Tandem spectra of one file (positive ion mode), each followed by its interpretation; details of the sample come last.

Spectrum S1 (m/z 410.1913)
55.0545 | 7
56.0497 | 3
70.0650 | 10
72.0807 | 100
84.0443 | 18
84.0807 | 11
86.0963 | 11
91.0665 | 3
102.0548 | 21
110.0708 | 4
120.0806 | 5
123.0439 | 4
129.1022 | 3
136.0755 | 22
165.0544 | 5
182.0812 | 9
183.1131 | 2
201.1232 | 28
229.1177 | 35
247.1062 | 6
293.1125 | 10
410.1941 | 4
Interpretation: Likely formula C19H27N3O7 ([M+H]+, ion C19H28N3O7+). Class: Polypeptides. (p = 0.98). tR 191 s.
Chance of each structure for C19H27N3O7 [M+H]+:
- Val-Glu-Tyr, CC(C)C(N)C(=O)NC(CCC(=O)O)C(=O)NC(Cc1ccc(O)cc1)C(=O)O (0.48)
- Glu-Val-Tyr, CC(C)C(NC(=O)C(N)CCC(=O)O)C(=O)NC(Cc1ccc(O)cc1)C(=O)O (0.08)
- none of these (0.44)

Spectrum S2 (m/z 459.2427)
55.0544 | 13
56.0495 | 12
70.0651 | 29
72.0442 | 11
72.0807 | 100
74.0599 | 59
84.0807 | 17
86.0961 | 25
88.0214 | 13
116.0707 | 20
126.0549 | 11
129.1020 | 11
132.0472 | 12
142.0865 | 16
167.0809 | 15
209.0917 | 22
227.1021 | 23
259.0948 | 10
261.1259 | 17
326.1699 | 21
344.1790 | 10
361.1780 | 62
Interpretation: Likely formula C20H34N4O8 ([M+H]+, ion C20H35N4O8+). (p = 0.95). tR 225 s.
Chance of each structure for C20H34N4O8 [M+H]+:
- CC(=O)NC(C(=O)NC(C(=O)NC(C(=O)N1CCCC1C(=O)O)C(C)C)C(C)O)C(C)O (in silico) (0.19)
- none of these (0.81)

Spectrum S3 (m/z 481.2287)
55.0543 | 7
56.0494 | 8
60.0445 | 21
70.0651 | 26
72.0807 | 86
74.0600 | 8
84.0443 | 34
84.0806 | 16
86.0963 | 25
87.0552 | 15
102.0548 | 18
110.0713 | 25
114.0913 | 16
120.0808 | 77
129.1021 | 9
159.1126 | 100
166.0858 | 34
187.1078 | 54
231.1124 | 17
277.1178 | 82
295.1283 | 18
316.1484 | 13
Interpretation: Likely formula C22H32N4O8 ([M+H]+, ion C22H33N4O8+). Class: Polypeptides. (p = 0.99). tR 233 s.
Chance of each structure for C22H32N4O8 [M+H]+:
- CC(C)C(NC(=O)C(N)CO)C(=O)NC(CCC(=O)O)C(=O)NC(Cc1ccccc1)C(=O)O (in silico) (0.22)
- none of these (0.78)

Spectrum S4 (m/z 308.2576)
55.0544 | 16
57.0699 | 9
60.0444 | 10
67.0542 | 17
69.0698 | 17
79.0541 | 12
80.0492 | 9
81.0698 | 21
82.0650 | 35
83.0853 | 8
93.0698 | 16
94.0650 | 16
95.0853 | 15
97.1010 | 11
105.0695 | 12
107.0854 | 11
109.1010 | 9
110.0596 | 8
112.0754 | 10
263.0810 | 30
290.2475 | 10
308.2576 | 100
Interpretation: Ion formula C19H34NO2+; adduct and structure open. Another ion of the same compound would help confirm this. (p = 0.97). tR 298 s.

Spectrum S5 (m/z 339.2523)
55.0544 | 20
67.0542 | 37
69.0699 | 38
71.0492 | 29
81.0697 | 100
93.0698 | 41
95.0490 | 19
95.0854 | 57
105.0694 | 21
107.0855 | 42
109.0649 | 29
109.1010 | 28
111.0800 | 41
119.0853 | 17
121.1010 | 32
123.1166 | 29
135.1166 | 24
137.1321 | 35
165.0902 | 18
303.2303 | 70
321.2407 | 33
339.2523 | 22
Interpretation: Likely formula C20H34O4 ([M+H]+, ion C20H35O4+). (p = 0.70). tR 306 s.

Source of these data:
Species: Mus musculus
Instrument: Q Exactive
Material: feces
Genotype: heterozygous Baat knockout
Extract: 70% methanol
Project: BAAT knockout mouse metabolome
MassIVE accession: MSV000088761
